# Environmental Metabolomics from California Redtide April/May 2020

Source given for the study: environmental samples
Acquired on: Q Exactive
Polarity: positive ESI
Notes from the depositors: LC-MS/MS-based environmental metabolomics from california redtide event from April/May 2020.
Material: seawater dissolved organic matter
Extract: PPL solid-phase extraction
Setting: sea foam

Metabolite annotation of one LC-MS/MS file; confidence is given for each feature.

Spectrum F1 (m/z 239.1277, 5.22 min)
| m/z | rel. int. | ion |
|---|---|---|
| 93.0704 | 73 | C7H9+ |
| 95.0496 | 60 | C6H7O+ |
| 105.0703 | 61 | C8H9+ |
| 107.0859 | 66 | C8H11+ |
| 109.0652 | 70 | C7H9O+ |
| 119.0858 | 75 | C9H11+ |
| 123.0806 | 62 |  |
| 133.1012 | 83 |  |
| 161.0961 | 94 | C11H13O+ |
| 175.1117 | 89 | C12H15O+ |
| 179.1066 | 75 | C11H15O2+ |
| 203.1066 | 97 | C13H15O2+ |
| 221.1172 | 84 | C13H17O3+ |
| 239.1269 | 100 | C13H19O4+ (precursor) |
Result: C13H19O4+; most likely C13H18O4 as [M+H]+. No structure assigned. Estimated probability 0.84.

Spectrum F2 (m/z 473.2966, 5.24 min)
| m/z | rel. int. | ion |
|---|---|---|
| 86.0970 | 100 | C5H12N+ |
| 116.0709 | 5 | C5H10NO2+ |
| 120.0811 | 10 | C8H10N+ |
| 132.1021 | 4 | C6H14NO2+ |
| 183.1132 | 6 | C9H15N2O2+ |
| 183.1492 | 6 | C10H19N2O+ |
| 199.1803 | 3 |  |
| 201.1235 | 26 | C9H17N2O3+ |
| 211.1442 | 5 | C11H19N2O2+ |
| 217.1339 | 8 | C13H17N2O+ |
| 229.1183 | 22 | C10H17N2O4+ |
| 245.1290 | 7 | C14H17N2O2+ |
| 245.1859 | 14 | C12H25N2O3+ |
| 263.1392 | 5 |  |
Result: C22H41N4O7+; most likely C22H40N4O7 as [M+H]+. No structure assigned. Likely class: Polypeptides. Estimated probability 0.96.

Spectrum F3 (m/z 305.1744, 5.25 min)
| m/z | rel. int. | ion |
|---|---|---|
| 79.0549 | 55 | C6H7+ |
| 81.0705 | 61 | C6H9+ |
| 91.0547 | 50 | C7H7+ |
| 93.0704 | 53 | C7H9+ |
| 95.0496 | 46 | C6H7O+ |
| 105.0703 | 53 | C8H9+ |
| 107.0496 | 40 | C7H7O+ |
| 109.0652 | 55 | C7H9O+ |
| 117.0701 | 45 | C9H9+ |
| 119.0859 | 40 | C9H11+ |
| 131.0856 | 54 |  |
| 145.1013 | 42 |  |
| 287.1644 | 46 | C18H23O3+ |
| 305.1736 | 100 | C18H25O4+ (precursor) |
Result: The ion is C18H25O4+. Estimated probability 1.00.

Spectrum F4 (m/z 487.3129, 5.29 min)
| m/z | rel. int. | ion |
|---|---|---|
| 84.0450 | 4 | C4H6NO+ |
| 86.0970 | 100 | C5H12N+ |
| 102.0554 | 5 | C4H8NO2+ |
| 104.1074 | 4 | C5H14NO+ |
| 120.0811 | 4 |  |
| 132.1020 | 9 | C6H14NO2+ |
| 143.1180 | 4 |  |
| 197.1286 | 9 | C10H17N2O2+ |
| 199.1805 | 7 | C11H23N2O+ |
| 215.1391 | 31 | C10H19N2O3+ |
| 242.1497 | 4 |  |
| 243.1337 | 38 | C11H19N2O4+ |
| 245.1859 | 22 | C12H25N2O3+ |
| 356.2169 | 5 |  |
Result: C23H43N4O7+; most likely C23H42N4O7 as [M+H]+. No structure assigned. Estimated probability 0.97.

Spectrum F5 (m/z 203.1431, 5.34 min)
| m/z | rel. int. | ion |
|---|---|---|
| 105.0703 | 11 | C8H9+ |
| 107.0859 | 7 | C8H11+ |
| 109.0652 | 8 | C7H9O+ |
| 119.0858 | 16 | C9H11+ |
| 133.1013 | 14 |  |
| 143.0856 | 16 | C11H11+ |
| 145.1012 | 43 |  |
| 147.0805 | 14 | C10H11O+ |
| 157.1012 | 19 | C12H13+ |
| 159.1168 | 9 | C12H15+ |
| 161.0960 | 13 | C11H13O+ |
| 175.1482 | 8 | C13H19+ |
| 185.1324 | 10 | C14H17+ |
| 203.1431 | 100 | C14H19O+ (precursor) |
Result: The ion is C14H19O+. Estimated probability 1.00.

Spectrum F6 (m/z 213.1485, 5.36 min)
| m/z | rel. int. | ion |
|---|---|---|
| 81.0341 | 29 | C5H5O+ |
| 85.0289 | 38 | C4H5O2+ |
| 91.0547 | 34 | C7H7+ |
| 93.0704 | 81 | C7H9+ |
| 95.0860 | 41 | C7H11+ |
| 97.0652 | 74 | C6H9O+ |
| 107.0859 | 42 | C8H11+ |
| 117.0701 | 41 | C9H9+ |
| 121.1013 | 37 |  |
| 135.0805 | 76 | C9H11O+ |
| 139.1117 | 100 | C9H15O+ |
| 149.1324 | 33 | C11H17+ |
| 163.0753 | 40 |  |
| 181.1222 | 51 | C11H17O2+ |
Result: The ion is C12H21O3+. Estimated probability 1.00.

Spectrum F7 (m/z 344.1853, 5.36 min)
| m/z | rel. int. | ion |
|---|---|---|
| 86.0970 | 13 | C5H12N+ |
| 91.0547 | 3 | C7H7+ |
| 93.0704 | 3 | C7H9+ |
| 107.0859 | 7 | C8H11+ |
| 109.0651 | 3 | C7H9O+ |
| 120.0811 | 3 | C8H10N+ |
| 125.0963 | 4 | C8H13O+ |
| 127.0755 | 3 | C7H11O2+ |
| 172.0756 | 13 | C11H10NO+ |
| 218.0812 | 9 | C12H12NO3+ |
| 256.1694 | 5 | C17H22NO+ |
| 298.1800 | 5 | C19H24NO2+ |
| 302.1748 | 26 | C18H24NO3+ |
| 344.1855 | 100 | C20H26NO4+ (precursor) |
Result: The ion is C20H26NO4+. Estimated probability 1.00.

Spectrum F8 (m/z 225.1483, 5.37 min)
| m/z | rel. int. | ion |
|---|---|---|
| 95.0860 | 31 | C7H11+ |
| 97.0652 | 53 | C6H9O+ |
| 99.0445 | 100 | C5H7O2+ |
| 107.0859 | 63 | C8H11+ |
| 109.0651 | 53 | C7H9O+ |
| 121.1014 | 40 |  |
| 123.0806 | 54 |  |
| 123.1170 | 51 | C9H15+ |
| 149.0961 | 43 | C10H13O+ |
| 165.1274 | 40 | C11H17O+ |
| 167.1066 | 45 | C10H15O2+ |
| 183.1379 | 71 | C11H19O2+ |
| 207.1379 | 48 | C13H19O2+ |
| 225.1472 | 40 | C13H21O3+ (precursor) |
Result: C13H21O3+; most likely C13H20O3 as [M+H]+. No structure assigned. Estimated probability 0.82.

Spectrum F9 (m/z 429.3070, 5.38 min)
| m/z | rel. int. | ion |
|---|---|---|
| 81.0706 | 3 |  |
| 84.0815 | 3 |  |
| 86.0970 | 100 | C5H12N+ |
| 91.0547 | 4 |  |
| 93.0703 | 3 |  |
| 95.0496 | 3 |  |
| 120.0811 | 5 | C8H10N+ |
| 132.1019 | 5 | C6H14NO2+ |
| 157.1336 | 30 | C8H17N2O+ |
| 185.1285 | 30 | C9H17N2O2+ |
| 199.1805 | 4 |  |
| 245.1859 | 25 | C12H25N2O3+ |
| 253.1911 | 3 |  |
| 298.2125 | 6 | C15H28N3O3+ |
Result: C21H41N4O5+; most likely C21H40N4O5 as [M+H]+. No structure assigned. Likely class: Polypeptides. Estimated probability 0.95.

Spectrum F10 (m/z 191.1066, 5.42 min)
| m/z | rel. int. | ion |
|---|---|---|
| 91.0548 | 24 | C7H7+ |
| 93.0704 | 16 | C7H9+ |
| 105.0703 | 28 | C8H9+ |
| 107.0859 | 18 | C8H11+ |
| 117.0702 | 23 | C9H9+ |
| 119.0858 | 12 | C9H11+ |
| 131.0857 | 100 |  |
| 133.1013 | 48 |  |
| 145.1012 | 57 |  |
| 147.1169 | 20 | C11H15+ |
| 149.0961 | 13 | C10H13O+ |
| 173.0961 | 13 | C12H13O+ |
| 173.1325 | 28 |  |
| 191.1066 | 37 | C12H15O2+ (precursor) |
Result: The ion is C12H15O2+. Estimated probability 1.00.

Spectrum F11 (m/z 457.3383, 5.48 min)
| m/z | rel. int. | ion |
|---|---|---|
| 84.0813 | 2 |  |
| 86.0970 | 100 | C5H12N+ |
| 95.0496 | 2 |  |
| 120.0811 | 2 |  |
| 129.1024 | 2 |  |
| 132.1020 | 4 | C6H14NO2+ |
| 185.1649 | 35 | C10H21N2O+ |
| 199.1806 | 21 | C11H23N2O+ |
| 213.1598 | 29 | C11H21N2O2+ |
| 227.1754 | 17 | C12H23N2O2+ |
| 231.1703 | 13 | C11H23N2O3+ |
| 245.1860 | 23 | C12H25N2O3+ |
| 281.2222 | 2 |  |
| 326.2437 | 5 | C17H32N3O3+ |
Result: C23H45N4O5+; most likely C23H44N4O5 as [M+H]+. No structure assigned. Estimated probability 0.97.

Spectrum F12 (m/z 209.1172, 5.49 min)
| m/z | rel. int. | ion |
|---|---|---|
| 81.0705 | 58 | C6H9+ |
| 93.0704 | 85 | C7H9+ |
| 95.0496 | 64 | C6H7O+ |
| 99.0445 | 72 | C5H7O2+ |
| 107.0859 | 70 | C8H11+ |
| 109.0651 | 55 | C7H9O+ |
| 131.0856 | 83 |  |
| 133.1012 | 74 |  |
| 145.1012 | 63 |  |
| 149.0961 | 100 | C10H13O+ |
| 153.0910 | 55 | C9H13O2+ |
| 163.1118 | 56 | C11H15O+ |
| 191.1066 | 53 | C12H15O2+ |
| 209.1166 | 59 | C12H17O3+ (precursor) |
Result: The ion is C12H17O3+. Estimated probability 0.99.

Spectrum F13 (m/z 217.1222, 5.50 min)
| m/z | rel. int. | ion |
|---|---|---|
| 91.0547 | 21 | C7H7+ |
| 105.0702 | 24 | C8H9+ |
| 119.0858 | 27 | C9H11+ |
| 129.0700 | 29 | C10H9+ |
| 131.0857 | 30 |  |
| 143.0856 | 29 | C11H11+ |
| 147.0804 | 19 | C10H11O+ |
| 157.1012 | 35 | C12H13+ |
| 161.0596 | 19 | C10H9O2+ |
| 171.1168 | 49 | C13H15+ |
| 175.0754 | 67 | C11H11O2+ |
| 189.1273 | 29 | C13H17O+ |
| 202.0989 | 38 | C13H14O2+• |
| 217.1224 | 100 | C14H17O2+ (precursor) |
Result: The ion is C14H17O2+. Estimated probability 1.00.

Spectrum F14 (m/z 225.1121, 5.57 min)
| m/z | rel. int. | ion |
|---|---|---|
| 93.0703 | 27 | C7H9+ |
| 97.0288 | 100 | C5H5O2+ |
| 99.0080 | 23 | C4H3O3+ |
| 109.1014 | 19 | C8H13+ |
| 119.0857 | 36 | C9H11+ |
| 121.0649 | 11 | C8H9O+ |
| 121.1013 | 19 |  |
| 123.0806 | 23 |  |
| 137.0960 | 16 | C9H13O+ |
| 147.0804 | 31 | C10H11O+ |
| 149.0596 | 13 | C9H9O2+ |
| 165.0909 | 33 | C10H13O2+ |
| 167.0702 | 28 | C9H11O3+ |
| 183.1015 | 12 | C10H15O3+ |
Result: The ion is C12H17O4+. Estimated probability 0.99.

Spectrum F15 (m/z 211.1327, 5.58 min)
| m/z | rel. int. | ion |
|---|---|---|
| 85.0290 | 25 | C4H5O2+ |
| 93.0704 | 25 | C7H9+ |
| 95.0496 | 72 | C6H7O+ |
| 99.0445 | 100 | C5H7O2+ |
| 105.0703 | 23 | C8H9+ |
| 109.0651 | 41 | C7H9O+ |
| 133.1012 | 42 |  |
| 135.0805 | 42 | C9H11O+ |
| 149.0597 | 30 | C9H9O2+ |
| 151.1117 | 31 | C10H15O+ |
| 153.0909 | 23 | C9H13O2+ |
| 169.1222 | 48 | C10H17O2+ |
| 193.1223 | 23 | C12H17O2+ |
| 211.1298 | 25 |  |
Result: The ion is C12H19O3+. Estimated probability 1.00.

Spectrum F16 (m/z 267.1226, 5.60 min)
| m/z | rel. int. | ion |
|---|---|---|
| 91.0547 | 11 | C7H7+ |
| 93.0704 | 10 | C7H9+ |
| 105.0702 | 10 | C8H9+ |
| 119.0857 | 19 | C9H11+ |
| 161.0960 | 9 | C11H13O+ |
| 165.0546 | 16 | C9H9O3+ |
| 193.0495 | 17 | C10H9O4+ |
| 203.1065 | 9 | C13H15O2+ |
| 221.1171 | 17 | C13H17O3+ |
| 231.1014 | 12 | C14H15O3+ |
| 231.1380 | 9 |  |
| 249.1120 | 100 | C14H17O4+ |
| 249.1480 | 9 |  |
| 267.1221 | 44 | C14H19O5+ (precursor) |
Result: C14H19O5+; most likely C14H18O5 as [M+H]+. No structure assigned. Estimated probability 0.89.

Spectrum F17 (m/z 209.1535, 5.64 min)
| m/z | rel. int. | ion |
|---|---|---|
| 81.0705 | 89 | C6H9+ |
| 93.0704 | 87 | C7H9+ |
| 95.0860 | 98 | C7H11+ |
| 107.0858 | 100 | C8H11+ |
| 109.0651 | 60 | C7H9O+ |
| 131.0856 | 86 |  |
| 133.1012 | 59 |  |
| 145.1012 | 75 |  |
| 149.0961 | 98 | C10H13O+ |
| 149.1325 | 62 | C11H17+ |
| 173.1325 | 73 | C13H17+ |
| 191.1066 | 76 |  |
| 191.1430 | 82 | C13H19O+ |
| 209.1537 | 78 | C13H21O2+ (precursor) |
Result: The ion is C13H21O2+. Estimated probability 1.00.

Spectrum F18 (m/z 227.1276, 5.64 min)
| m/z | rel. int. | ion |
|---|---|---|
| 81.0705 | 17 | C6H9+ |
| 93.0703 | 17 | C7H9+ |
| 95.0860 | 21 | C7H11+ |
| 99.0444 | 60 | C5H7O2+ |
| 101.0237 | 15 | C4H5O3+ |
| 107.0858 | 33 | C8H11+ |
| 121.1013 | 18 |  |
| 123.0806 | 22 |  |
| 139.1117 | 31 | C9H15O+ |
| 149.0961 | 17 | C10H13O+ |
| 167.1067 | 18 | C10H15O2+ |
| 169.0859 | 20 | C9H13O3+ |
| 173.1325 | 15 |  |
| 181.1222 | 100 | C11H17O2+ |
Result: C12H19O4+; most likely C12H18O4 as [M+H]+. No structure assigned. Estimated probability 0.84.

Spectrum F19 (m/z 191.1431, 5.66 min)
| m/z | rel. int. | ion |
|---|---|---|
| 79.0548 | 25 | C6H7+ |
| 91.0547 | 31 | C7H7+ |
| 93.0704 | 24 | C7H9+ |
| 105.0703 | 31 | C8H9+ |
| 107.0859 | 34 | C8H11+ |
| 117.0702 | 35 | C9H9+ |
| 119.0858 | 19 | C9H11+ |
| 131.0857 | 100 |  |
| 133.1013 | 31 |  |
| 145.1012 | 70 |  |
| 147.1168 | 27 | C11H15+ |
| 173.0962 | 19 |  |
| 173.1325 | 39 | C13H17+ |
| 191.1430 | 49 | C13H19O+ (precursor) |
Result: The ion is C13H19O+. Estimated probability 1.00.

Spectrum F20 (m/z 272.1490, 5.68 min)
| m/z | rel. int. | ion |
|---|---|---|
| 79.0548 | 2 |  |
| 91.0547 | 4 |  |
| 93.0703 | 3 |  |
| 105.0702 | 3 |  |
| 107.0858 | 20 | C8H11+ |
| 121.0650 | 2 |  |
| 121.1013 | 7 |  |
| 131.0856 | 7 |  |
| 135.0804 | 16 | C9H11O+ |
| 149.0960 | 48 | C10H13O+ |
| 153.0909 | 9 | C9H13O2+ |
| 177.0909 | 14 | C11H13O2+ |
| 195.1015 | 100 | C11H15O3+ |
| 237.1120 | 2 |  |
Result: The ion is C13H22NO5+. Estimated probability 1.00.

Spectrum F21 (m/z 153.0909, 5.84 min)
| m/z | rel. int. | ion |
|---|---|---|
| 79.0548 | 9 | C6H7+ |
| 81.0705 | 3 |  |
| 83.0497 | 9 | C5H7O+ |
| 91.0547 | 5 | C7H7+ |
| 93.0704 | 20 | C7H9+ |
| 95.0496 | 12 | C6H7O+ |
| 107.0495 | 3 |  |
| 107.0859 | 22 | C8H11+ |
| 109.0651 | 3 |  |
| 111.0443 | 100 | C6H7O2+ |
| 111.0806 | 7 | C7H11O+ |
| 125.0962 | 10 | C8H13O+ |
| 135.0805 | 12 | C9H11O+ |
| 153.0910 | 37 | C9H13O2+ (precursor) |
Result: The ion is C9H13O2+. Estimated probability 1.00.

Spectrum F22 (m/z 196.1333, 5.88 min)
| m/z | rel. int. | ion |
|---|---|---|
| 81.0704 | 2 |  |
| 95.0861 | 3 |  |
| 105.0703 | 4 | C8H9+ |
| 107.0858 | 5 | C8H11+ |
| 109.1016 | 2 |  |
| 122.0965 | 5 | C8H12N+ |
| 132.0891 | 2 |  |
| 133.0650 | 3 |  |
| 136.0845 | 3 |  |
| 150.0909 | 13 | C9H12NO+ |
| 150.1270 | 4 | C10H16N+ |
| 152.1071 | 3 |  |
| 178.1226 | 100 | C11H16NO+ |
| 196.1332 | 53 | C11H18NO2+ (precursor) |
Result: The ion is C11H18NO2+. Estimated probability 1.00.

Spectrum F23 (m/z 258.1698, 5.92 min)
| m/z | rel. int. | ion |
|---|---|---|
| 93.0703 | 23 | C7H9+ |
| 95.0495 | 12 | C6H7O+ |
| 105.0702 | 29 | C8H9+ |
| 107.0858 | 15 | C8H11+ |
| 117.0701 | 13 | C9H9+ |
| 119.0857 | 12 | C9H11+ |
| 121.1013 | 61 |  |
| 123.0805 | 8 |  |
| 130.0777 | 12 | C10H10+• |
| 135.1168 | 12 | C10H15+ |
| 145.1011 | 53 |  |
| 148.0882 | 13 | C10H12O+• |
| 163.1116 | 84 | C11H15O+ |
| 181.1221 | 100 | C11H17O2+ |
Result: The ion is C13H24NO4+. Estimated probability 1.00.

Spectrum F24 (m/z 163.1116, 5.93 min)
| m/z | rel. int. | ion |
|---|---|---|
| 79.0549 | 5 | C6H7+ |
| 91.0547 | 6 | C7H7+ |
| 93.0704 | 9 | C7H9+ |
| 105.0703 | 11 | C8H9+ |
| 107.0495 | 5 | C7H7O+ |
| 107.0859 | 9 | C8H11+ |
| 117.0701 | 8 | C9H9+ |
| 119.0858 | 5 | C9H11+ |
| 121.1014 | 15 |  |
| 130.0778 | 5 | C10H10+• |
| 135.1169 | 7 | C10H15+ |
| 145.1012 | 24 |  |
| 148.0882 | 8 | C10H12O+• |
| 163.1117 | 100 | C11H15O+ (precursor) |
Result: The ion is C11H15O+. Estimated probability 1.00.

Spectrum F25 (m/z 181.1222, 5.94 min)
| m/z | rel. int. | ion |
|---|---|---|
| 79.0548 | 37 | C6H7+ |
| 91.0547 | 39 | C7H7+ |
| 93.0704 | 76 | C7H9+ |
| 95.0496 | 40 | C6H7O+ |
| 105.0703 | 98 | C8H9+ |
| 107.0859 | 44 | C8H11+ |
| 117.0701 | 37 | C9H9+ |
| 121.1014 | 100 |  |
| 123.0806 | 42 |  |
| 125.0599 | 34 | C7H9O2+ |
| 130.0778 | 47 | C10H10+• |
| 145.1012 | 50 |  |
| 148.0882 | 67 | C10H12O+• |
| 163.1117 | 94 | C11H15O+ |
Result: The ion is C11H17O2+. Estimated probability 1.00.

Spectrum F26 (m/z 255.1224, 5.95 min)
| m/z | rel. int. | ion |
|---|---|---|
| 99.0445 | 100 | C5H7O2+ |
| 101.0237 | 33 | C4H5O3+ |
| 107.0859 | 23 | C8H11+ |
| 109.0651 | 12 | C7H9O+ |
| 109.1015 | 11 | C8H13+ |
| 121.1014 | 10 |  |
| 123.0806 | 9 |  |
| 149.0961 | 14 | C10H13O+ |
| 167.1066 | 10 | C10H15O2+ |
| 195.1015 | 12 | C11H15O3+ |
| 197.0808 | 25 | C10H13O4+ |
| 213.1119 | 18 | C11H17O4+ |
| 237.1120 | 9 | C13H17O4+ |
| 255.1219 | 10 | C13H19O5+ (precursor) |
Result: C13H19O5+; most likely C13H18O5 as [M+H]+. No structure assigned. Estimated probability 0.85.

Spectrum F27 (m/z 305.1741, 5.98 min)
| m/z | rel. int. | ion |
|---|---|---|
| 79.0549 | 55 | C6H7+ |
| 81.0705 | 60 | C6H9+ |
| 91.0547 | 58 | C7H7+ |
| 93.0704 | 66 | C7H9+ |
| 95.0496 | 52 | C6H7O+ |
| 105.0702 | 62 | C8H9+ |
| 107.0859 | 49 | C8H11+ |
| 109.0651 | 55 | C7H9O+ |
| 117.0701 | 49 | C9H9+ |
| 119.0858 | 57 | C9H11+ |
| 131.0856 | 58 |  |
| 145.1012 | 65 |  |
| 287.1647 | 53 | C18H23O3+ |
| 305.1738 | 100 | C18H25O4+ (precursor) |
Result: The ion is C18H25O4+. Estimated probability 1.00.

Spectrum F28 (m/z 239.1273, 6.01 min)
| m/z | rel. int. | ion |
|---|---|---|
| 85.0289 | 92 | C4H5O2+ |
| 95.0859 | 48 | C7H11+ |
| 97.0652 | 42 | C6H9O+ |
| 107.0858 | 56 | C8H11+ |
| 125.0961 | 100 | C8H13O+ |
| 137.0960 | 89 | C9H13O+ |
| 139.0752 | 37 | C8H11O2+ |
| 161.0959 | 40 | C11H13O+ |
| 163.0752 | 36 | C10H11O2+ |
| 179.1065 | 61 | C11H15O2+ |
| 197.1170 | 27 | C11H17O3+ |
| 203.1065 | 30 | C13H15O2+ |
| 221.1169 | 61 | C13H17O3+ |
| 239.1273 | 50 | C13H19O4+ (precursor) |
Result: C13H19O4+; most likely C13H18O4 as [M+H]+. No structure assigned. Estimated probability 0.96.

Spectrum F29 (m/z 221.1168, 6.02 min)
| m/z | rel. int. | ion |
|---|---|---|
| 91.0547 | 46 | C7H7+ |
| 93.0704 | 72 | C7H9+ |
| 105.0703 | 48 | C8H9+ |
| 119.0857 | 53 | C9H11+ |
| 121.0650 | 59 | C8H9O+ |
| 133.1012 | 54 |  |
| 137.0598 | 42 | C8H9O2+ |
| 137.0962 | 49 | C9H13O+ |
| 143.0855 | 45 | C11H11+ |
| 161.0960 | 71 | C11H13O+ |
| 175.1117 | 52 | C12H15O+ |
| 179.1064 | 38 | C11H15O2+ |
| 203.1066 | 59 |  |
| 221.1169 | 100 | C13H17O3+ (precursor) |
Result: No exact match. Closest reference: Eremofortin B, C=C(C)C1CC2(C)C(=CC1=O)C1OC1C(O)C2C ([M+H]+ 249.1485), shifted by -28.0313 (-C2H4). Ion C13H17O3+, neutral C13H16O3. The scaffold is a hypothesis. Co-elutes with F28, which gives this ion as a fragment: possibly formed in the source.

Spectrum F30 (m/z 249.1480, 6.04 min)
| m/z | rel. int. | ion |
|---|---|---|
| 93.0704 | 40 | C7H9+ |
| 95.0496 | 44 | C6H7O+ |
| 105.0702 | 43 | C8H9+ |
| 109.0651 | 43 | C7H9O+ |
| 119.0857 | 48 | C9H11+ |
| 133.1013 | 42 |  |
| 161.0961 | 39 | C11H13O+ |
| 165.0547 | 77 | C9H9O3+ |
| 171.1168 | 38 | C13H15+ |
| 193.0496 | 44 |  |
| 193.0858 | 36 | C11H13O3+ |
| 221.1171 | 42 | C13H17O3+ |
| 231.1377 | 59 | C15H19O2+ |
| 249.1480 | 100 | C15H21O3+ (precursor) |
Result: The ion is C15H21O3+. Estimated probability 1.00.

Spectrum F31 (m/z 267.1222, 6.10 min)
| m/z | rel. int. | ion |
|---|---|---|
| 81.0704 | 6 | C6H9+ |
| 107.0858 | 6 | C8H11+ |
| 109.0651 | 6 | C7H9O+ |
| 119.0857 | 6 | C9H11+ |
| 147.1167 | 6 | C11H15+ |
| 161.0959 | 7 | C11H13O+ |
| 165.0546 | 15 | C9H9O3+ |
| 189.0909 | 7 | C12H13O2+ |
| 193.0495 | 18 | C10H9O4+ |
| 203.1066 | 8 | C13H15O2+ |
| 221.1170 | 16 | C13H17O3+ |
| 231.1015 | 11 | C14H15O3+ |
| 249.1119 | 100 | C14H17O4+ |
| 267.1224 | 36 | C14H19O5+ (precursor) |
Result: C14H19O5+; most likely C14H18O5 as [M+H]+. No structure assigned. Estimated probability 0.89.

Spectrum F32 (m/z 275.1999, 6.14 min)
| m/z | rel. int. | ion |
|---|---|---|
| 81.0705 | 50 | C6H9+ |
| 95.0860 | 70 | C7H11+ |
| 105.0703 | 69 | C8H9+ |
| 107.0859 | 51 | C8H11+ |
| 109.1015 | 95 | C8H13+ |
| 119.0857 | 70 | C9H11+ |
| 133.1013 | 50 |  |
| 145.1012 | 61 |  |
| 147.1168 | 66 | C11H15+ |
| 157.1012 | 62 | C12H13+ |
| 159.1168 | 69 | C12H15+ |
| 199.1481 | 81 | C15H19+ |
| 257.1900 | 68 | C18H25O+ |
| 275.2007 | 100 | C18H27O2+ (precursor) |
Result: The ion is C18H27O2+. Estimated probability 1.00.

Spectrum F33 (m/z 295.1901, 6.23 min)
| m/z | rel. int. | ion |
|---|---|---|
| 81.0705 | 28 | C6H9+ |
| 93.0704 | 32 | C7H9+ |
| 95.0860 | 28 | C7H11+ |
| 105.0702 | 28 | C8H9+ |
| 107.0859 | 33 | C8H11+ |
| 109.0651 | 29 | C7H9O+ |
| 111.0807 | 33 | C7H11O+ |
| 119.0857 | 29 | C9H11+ |
| 123.0806 | 100 |  |
| 127.0391 | 61 | C6H7O3+ |
| 131.0856 | 26 |  |
| 135.0805 | 34 | C9H11O+ |
| 179.1066 | 43 | C11H15O2+ |
| 277.1801 | 42 | C17H25O3+ |
Result: C17H27O4+; most likely C17H26O4 as [M+H]+. No structure assigned. Estimated probability 0.84.
